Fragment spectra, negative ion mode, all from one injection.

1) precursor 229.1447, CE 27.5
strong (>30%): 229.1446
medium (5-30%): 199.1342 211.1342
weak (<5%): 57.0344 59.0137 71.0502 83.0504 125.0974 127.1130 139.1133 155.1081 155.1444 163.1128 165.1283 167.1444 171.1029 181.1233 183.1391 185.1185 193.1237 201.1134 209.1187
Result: Composition C12H21O4-; not identified further. Confidence 1.00.
Peak assignments: 229.1446: precursor; 211.1342: C12H19O3- (loss of H2O); 201.1134: C10H17O4- (loss of C2H4); 199.1342: C11H19O3- (loss of CH2O); 193.1237: C12H17O2- (loss of 2 H2O); 185.1185: C10H17O3- (loss of C2H4O); 183.1391: C11H19O2- (loss of CH2O2); 181.1233: C11H17O2- (loss of CH4O2); 171.1029: C9H15O3- (loss of C3H6O); 167.1444: C11H19O- (loss of CH2O3); 165.1283: C11H17O- (loss of CH2O2 + H2O); 163.1128: C11H15O- (loss of CH6O3); 155.1444: C10H19O- (loss of C2H2O3); 155.1081: C9H15O2- (loss of C3H6O2); 139.1133: C9H15O- (loss of C3H6O3); 127.1130: C8H15O-; 125.0974: C8H13O-; 83.0504: C5H7O-; 71.0502: C4H7O-; 59.0137: C2H3O2-; 57.0344: C3H5O-

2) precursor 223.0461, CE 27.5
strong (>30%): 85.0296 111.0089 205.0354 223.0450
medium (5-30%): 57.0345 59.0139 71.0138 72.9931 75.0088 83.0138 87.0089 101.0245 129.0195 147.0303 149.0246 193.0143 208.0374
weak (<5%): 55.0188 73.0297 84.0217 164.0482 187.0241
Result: Ion C7H11O8-, likely [M-H]- of C7H12O8; structure open. Confidence 0.99.
Ranked candidates for C7H12O8 [M-H]-: 2,3,5-trihydroxy-4-methoxyhexanedioic acid, COC(C(O)C(=O)O)C(O)C(O)C(=O)O (40%); 2,3,5,6-tetrahydroxyheptanedioic acid, O=C(O)C(O)C(O)CC(O)C(O)C(=O)O (5%); 2,3,4,5-tetrahydroxy-3-methylhexanedioic acid, CC(O)(C(O)C(=O)O)C(O)C(O)C(=O)O (4%); 2,3,4,5-tetrahydroxy-2-methylhexanedioic acid, CC(O)(C(=O)O)C(O)C(O)C(O)C(=O)O (3%); other (48%)
Peak assignments: 223.0450: precursor; 205.0354: C7H9O7- (loss of H2O); 147.0303: C5H7O5- (loss of C2H4O3); 129.0195: C5H5O4- (loss of C2H6O4); 111.0089: C5H3O3-; 101.0245: C4H5O3-; 87.0089: C3H3O3-; 85.0296: C4H5O2-; 83.0138: C4H3O2-; 75.0088: C2H3O3-; 72.9931: C2HO3-; 71.0138: C3H3O2-; 59.0139: C2H3O2-; 57.0345: C3H5O-; 55.0188: C3H3O-

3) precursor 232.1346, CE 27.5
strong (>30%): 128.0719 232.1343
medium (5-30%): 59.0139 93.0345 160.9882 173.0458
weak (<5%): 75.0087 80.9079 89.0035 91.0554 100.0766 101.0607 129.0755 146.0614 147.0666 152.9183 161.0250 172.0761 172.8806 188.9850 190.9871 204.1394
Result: Ion C14H18NO2-, likely [M-H]- of C14H19NO2; structure open. Confidence 0.94.
Ranked candidates for C14H19NO2 [M-H]-: 3-methyl-2-oxo-N-(2-phenylethyl)pentanamide, CCC(C)C(=O)C(=O)NCCc1ccccc1 (10%); other (90%)
Peak assignments: 232.1343: precursor; 204.1394: C13H18NO- (loss of CO); 128.0719: C6H10NO2-; 93.0345: C6H5O-; 91.0554: C7H7-; 59.0139: C2H3O2-

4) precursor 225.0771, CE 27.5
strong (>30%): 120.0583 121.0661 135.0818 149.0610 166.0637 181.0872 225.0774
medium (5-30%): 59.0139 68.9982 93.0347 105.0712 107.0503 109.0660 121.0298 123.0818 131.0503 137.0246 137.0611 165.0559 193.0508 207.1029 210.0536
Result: Composition C11H13O5-; not identified further. Confidence 1.00.
Peak assignments: 225.0774: precursor; 210.0536: C10H10O5-•; 193.0508: C10H9O4- (loss of CH4O); 181.0872: C10H13O3- (loss of CO2); 166.0637: C9H10O3-•; 165.0559: C9H9O3- (loss of C2H4O2); 149.0610: C9H9O2- (loss of C2H4O3); 137.0611: C8H9O2- (loss of C3H4O3); 137.0246: C7H5O3- (loss of C4H8O2); 135.0818: C9H11O- (loss of C2H2O4); 131.0503: C9H7O- (loss of C2H6O4); 123.0818: C8H11O-; 121.0661: C8H9O-; 121.0298: C7H5O2-; 120.0583: C8H8O-•; 109.0660: C7H9O-; 107.0503: C7H7O-; 105.0712: C8H9-; 93.0347: C6H5O-; 68.9982: C3HO2-; 59.0139: C2H3O2-

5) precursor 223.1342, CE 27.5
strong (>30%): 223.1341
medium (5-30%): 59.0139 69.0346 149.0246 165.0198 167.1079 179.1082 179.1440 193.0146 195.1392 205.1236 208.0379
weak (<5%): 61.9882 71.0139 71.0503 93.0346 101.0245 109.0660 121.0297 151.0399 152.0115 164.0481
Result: Composition C13H19O3-; not identified further. Confidence 1.00.
Peak assignments: 223.1341: precursor; 205.1236: C13H17O2- (loss of H2O); 195.1392: C12H19O2- (loss of CO); 179.1440: C12H19O- (loss of CO2); 179.1082: C11H15O2- (loss of C2H4O); 167.1079: C10H15O2- (loss of C3H4O); 151.0399: C8H7O3- (loss of C5H12); 121.0297: C7H5O2-; 109.0660: C7H9O-; 101.0245: C4H5O3-; 93.0346: C6H5O-; 71.0503: C4H7O-; 71.0139: C3H3O2-; 69.0346: C4H5O-; 59.0139: C2H3O2-

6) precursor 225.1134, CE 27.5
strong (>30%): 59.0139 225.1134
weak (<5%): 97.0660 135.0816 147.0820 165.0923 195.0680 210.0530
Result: Composition C12H17O4-; not identified further. Confidence 1.00.
Peak assignments: 225.1134: precursor; 59.0139: C2H3O2-

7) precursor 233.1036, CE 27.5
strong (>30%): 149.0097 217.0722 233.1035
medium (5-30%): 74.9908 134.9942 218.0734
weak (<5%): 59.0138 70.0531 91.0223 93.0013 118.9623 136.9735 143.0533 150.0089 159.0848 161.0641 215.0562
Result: No annotation.

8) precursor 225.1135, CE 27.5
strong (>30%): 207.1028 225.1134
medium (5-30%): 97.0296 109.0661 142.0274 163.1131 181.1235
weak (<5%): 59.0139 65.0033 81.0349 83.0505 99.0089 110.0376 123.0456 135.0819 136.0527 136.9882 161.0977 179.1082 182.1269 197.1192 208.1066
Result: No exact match. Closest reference: 5-(4-methyl-5-oxo-2H-furan-3-yl)pentanoic acid, CC1=C(CCCCC(=O)O)COC1=O ([M-H]- 197.0819), shifted by +28.0313 (+C2H4). Likely C12H18O4, observed as [M-H]-. Treat the relationship as a lead only.
Peak assignments: 225.1134: precursor; 207.1028: C12H15O3- (loss of H2O); 181.1235: C11H17O2- (loss of CO2); 179.1082: C11H15O2- (loss of CH2O2); 163.1131: C11H15O- (loss of CH2O3); 135.0819: C9H11O- (loss of C3H6O3); 123.0456: C7H7O2-; 109.0661: C7H9O-; 97.0296: C5H5O2-; 83.0505: C5H7O-; 81.0349: C5H5O-; 59.0139: C2H3O2-

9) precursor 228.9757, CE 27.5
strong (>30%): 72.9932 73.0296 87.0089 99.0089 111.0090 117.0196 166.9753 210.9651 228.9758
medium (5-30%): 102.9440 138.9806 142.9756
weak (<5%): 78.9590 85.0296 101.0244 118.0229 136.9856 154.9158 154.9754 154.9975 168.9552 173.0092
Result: Level 4: C4H7O9P | [M-H]-.
Peak assignments: 228.9758: precursor; 210.9651: C4H4O8P- (loss of H2O); 166.9753: C3H4O6P- (loss of CH2O3); 142.9756: CH4O6P- (loss of C3H2O3); 138.9806: C2H4O5P- (loss of C2H2O4); 117.0196: C4H5O4-; 99.0089: C4H3O3-; 87.0089: C3H3O3-; 73.0296: C3H5O2-; 72.9932: C2HO3-

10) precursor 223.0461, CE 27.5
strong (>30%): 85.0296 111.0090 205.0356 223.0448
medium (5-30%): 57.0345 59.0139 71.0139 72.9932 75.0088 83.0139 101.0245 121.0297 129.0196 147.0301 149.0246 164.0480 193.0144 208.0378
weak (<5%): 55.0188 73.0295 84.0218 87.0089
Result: Ion C7H11O8-, likely [M-H]- of C7H12O8; structure open. Confidence 0.98.
Ranked candidates for C7H12O8 [M-H]-: 2,3,5-trihydroxy-4-methoxyhexanedioic acid, COC(C(O)C(=O)O)C(O)C(O)C(=O)O (40%); 2,3,5,6-tetrahydroxyheptanedioic acid, O=C(O)C(O)C(O)CC(O)C(O)C(=O)O (5%); 2,3,4,5-tetrahydroxy-3-methylhexanedioic acid, CC(O)(C(O)C(=O)O)C(O)C(O)C(=O)O (4%); 2,3,4,5-tetrahydroxy-2-methylhexanedioic acid, CC(O)(C(=O)O)C(O)C(O)C(O)C(=O)O (3%); other (48%)
Peak assignments: 223.0448: precursor; 205.0356: C7H9O7- (loss of H2O); 147.0301: C5H7O5- (loss of C2H4O3); 129.0196: C5H5O4- (loss of C2H6O4); 111.0090: C5H3O3-; 101.0245: C4H5O3-; 87.0089: C3H3O3-; 85.0296: C4H5O2-; 83.0139: C4H3O2-; 75.0088: C2H3O3-; 72.9932: C2HO3-; 71.0139: C3H3O2-; 59.0139: C2H3O2-; 57.0345: C3H5O-; 55.0188: C3H3O-

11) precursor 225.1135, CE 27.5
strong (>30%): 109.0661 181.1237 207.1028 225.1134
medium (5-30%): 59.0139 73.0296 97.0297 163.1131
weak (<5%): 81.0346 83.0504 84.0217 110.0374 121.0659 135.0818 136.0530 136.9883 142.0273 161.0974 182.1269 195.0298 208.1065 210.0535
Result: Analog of 5-(4-methyl-5-oxo-2H-furan-3-yl)pentanoic acid (CC1=C(CCCCC(=O)O)COC1=O); mass difference +28.0313, +C2H4. Ion C12H17O4-, neutral C12H18O4. Treat the relationship as a lead only.
Peak assignments: 225.1134: precursor; 207.1028: C12H15O3- (loss of H2O); 181.1237: C11H17O2- (loss of CO2); 163.1131: C11H15O- (loss of CH2O3); 135.0818: C9H11O- (loss of C3H6O3); 109.0661: C7H9O-; 97.0297: C5H5O2-; 83.0504: C5H7O-; 81.0346: C5H5O-; 73.0296: C3H5O2-; 59.0139: C2H3O2-

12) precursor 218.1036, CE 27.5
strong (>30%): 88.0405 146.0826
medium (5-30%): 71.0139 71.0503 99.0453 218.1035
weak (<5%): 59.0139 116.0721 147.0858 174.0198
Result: pantothenic acid, C9H17NO5, [M-H]-, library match (level 2). SMILES CC(C)(CO)C(O)C(=O)NCCC(=O)O.
Peak assignments: 218.1035: precursor; 146.0826: C6H12NO3- from *NC(=O)C(O)C(C)(C)CO; 116.0721: C5H10NO2-; 99.0453: C5H7O2-; 88.0405: C3H6NO2-; 71.0503: C4H7O- from *C(C)(C)CO; 71.0139: C3H3O2-; 59.0139: C2H3O2- acetate or sugar cross-ring ion

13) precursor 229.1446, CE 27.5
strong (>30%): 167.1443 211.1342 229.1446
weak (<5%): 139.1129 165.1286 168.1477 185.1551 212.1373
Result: Level 2: Dodecanedioic acid | C12H22O4 | [M-H]- | O=C(O)CCCCCCCCCCC(=O)O Chain isomers are possible.
Peak assignments: 229.1446: precursor; 211.1342: C12H19O3- (loss of H2O); 185.1551: C11H21O2- (loss of CO2); 167.1443: C11H19O- (loss of CH2O3); 165.1286: C11H17O- (loss of CH2O2 + H2O); 139.1129: C9H15O- (loss of C3H6O3)

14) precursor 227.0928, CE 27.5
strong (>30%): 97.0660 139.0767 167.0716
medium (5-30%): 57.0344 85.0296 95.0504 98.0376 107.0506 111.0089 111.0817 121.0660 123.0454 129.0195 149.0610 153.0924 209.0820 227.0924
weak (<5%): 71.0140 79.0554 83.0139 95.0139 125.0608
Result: Composition C11H15O5-; not identified further. Confidence 1.00.
Peak assignments: 227.0924: precursor; 209.0820: C11H13O4- (loss of H2O); 167.0716: C9H11O3- (loss of C2H4O2); 153.0924: C9H13O2- (loss of C2H2O3); 149.0610: C9H9O2- (loss of C2H6O3); 139.0767: C8H11O2- (loss of C3H4O3); 129.0195: C5H5O4- (loss of C6H10O); 125.0608: C7H9O2-; 123.0454: C7H7O2-; 121.0660: C8H9O-; 111.0817: C7H11O-; 111.0089: C5H3O3-; 107.0506: C7H7O-; 97.0660: C6H9O-; 95.0504: C6H7O-; 85.0296: C4H5O2-; 79.0554: C6H7-; 57.0344: C3H5O-

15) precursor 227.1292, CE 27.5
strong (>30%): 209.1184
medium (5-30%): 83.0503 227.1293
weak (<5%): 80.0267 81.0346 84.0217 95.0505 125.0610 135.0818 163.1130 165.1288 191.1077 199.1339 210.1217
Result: Composition C12H19O4-; not identified further. Confidence 1.00.
Peak assignments: 227.1293: precursor; 209.1184: C12H17O3- (loss of H2O); 165.1288: C11H17O- (loss of CH2O3); 163.1130: C11H15O- (loss of CH2O2 + H2O); 83.0503: C5H7O-

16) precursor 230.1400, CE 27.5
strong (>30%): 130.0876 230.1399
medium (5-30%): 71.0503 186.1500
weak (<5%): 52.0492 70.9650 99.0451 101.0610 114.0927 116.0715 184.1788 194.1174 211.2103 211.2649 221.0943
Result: Ion C11H20NO4-, likely [M-H]- of C11H21NO4; structure open. Confidence 1.00.
Ranked candidates for C11H21NO4 [M-H]-: CC(C)CC(NC(=O)C(O)C(C)C)C(=O)O (10%); CCC(C)C(NC(=O)C(O)C(C)C)C(=O)O (in silico) (5%); other (85%)
Peak assignments: 230.1399: precursor; 186.1500: C10H20NO2- (loss of CO2); 130.0876: C6H12NO2-; 114.0927: C6H12NO-; 71.0503: C4H7O-

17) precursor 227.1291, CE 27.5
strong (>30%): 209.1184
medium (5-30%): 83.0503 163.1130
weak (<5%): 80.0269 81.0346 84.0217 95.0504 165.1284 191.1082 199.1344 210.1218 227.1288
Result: Composition C12H19O4-; not identified further. Confidence 1.00.
Peak assignments: 227.1288: precursor; 209.1184: C12H17O3- (loss of H2O); 165.1284: C11H17O- (loss of CH2O3); 163.1130: C11H15O- (loss of CH2O2 + H2O); 83.0503: C5H7O-

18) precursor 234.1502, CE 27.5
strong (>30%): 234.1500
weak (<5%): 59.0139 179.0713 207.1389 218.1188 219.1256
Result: Ion C14H20NO2-, likely [M-H]- of C14H21NO2; structure open. Confidence 0.97.
Ranked candidates for C14H21NO2 [M-H]-: 2,6-ditert-butyl-4-nitrosophenol, CC(C)(C)c1cc(N=O)cc(C(C)(C)C)c1O (20%); other (80%)
Peak assignments: 234.1500: precursor; 218.1188: C13H16NO2- (loss of CH4); 207.1389: C13H19O2- (loss of HCN); 59.0139: C2H3O2-

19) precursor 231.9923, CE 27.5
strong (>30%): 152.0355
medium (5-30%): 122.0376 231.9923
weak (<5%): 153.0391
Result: Ion C7H6NO6S-, likely [M-H]- of C7H7NO6S; structure open. Confidence 1.00.
Ranked candidates for C7H7NO6S [M-H]-: Cc1ccc(OS(=O)(=O)O)c([N+](=O)[O-])c1 (in silico) (9%); Cc1ccc([N+](=O)[O-])c(OS(=O)(=O)O)c1 (in silico) (3%); other (88%)
Peak assignments: 231.9923: precursor; 152.0355: C7H6NO3- (loss of SO3)

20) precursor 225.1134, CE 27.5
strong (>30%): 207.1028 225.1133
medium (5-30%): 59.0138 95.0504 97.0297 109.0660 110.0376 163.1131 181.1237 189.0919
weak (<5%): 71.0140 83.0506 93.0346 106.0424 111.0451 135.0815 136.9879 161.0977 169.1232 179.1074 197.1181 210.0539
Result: Composition C12H17O4-; not identified further. Confidence 1.00.
Peak assignments: 225.1133: precursor; 207.1028: C12H15O3- (loss of H2O); 197.1181: C11H17O3- (loss of CO); 189.0919: C12H13O2- (loss of 2 H2O); 181.1237: C11H17O2- (loss of CO2); 179.1074: C11H15O2- (loss of CH2O2); 169.1232: C10H17O2- (loss of C2O2); 163.1131: C11H15O- (loss of CH2O3); 161.0977: C11H13O- (loss of CH2O2 + H2O); 135.0815: C9H11O- (loss of C3H6O3); 111.0451: C6H7O2-; 110.0376: C6H6O2-•; 109.0660: C7H9O-; 97.0297: C5H5O2-; 95.0504: C6H7O-; 93.0346: C6H5O-; 83.0506: C5H7O-; 71.0140: C3H3O2-; 59.0138: C2H3O2-

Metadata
Species named by the depositors: Phyllostachys edulis
Acquired on: Q Exactive
Study: Reference metabolome of Phyllostachys edulis, several tissues, redundant spectra removed
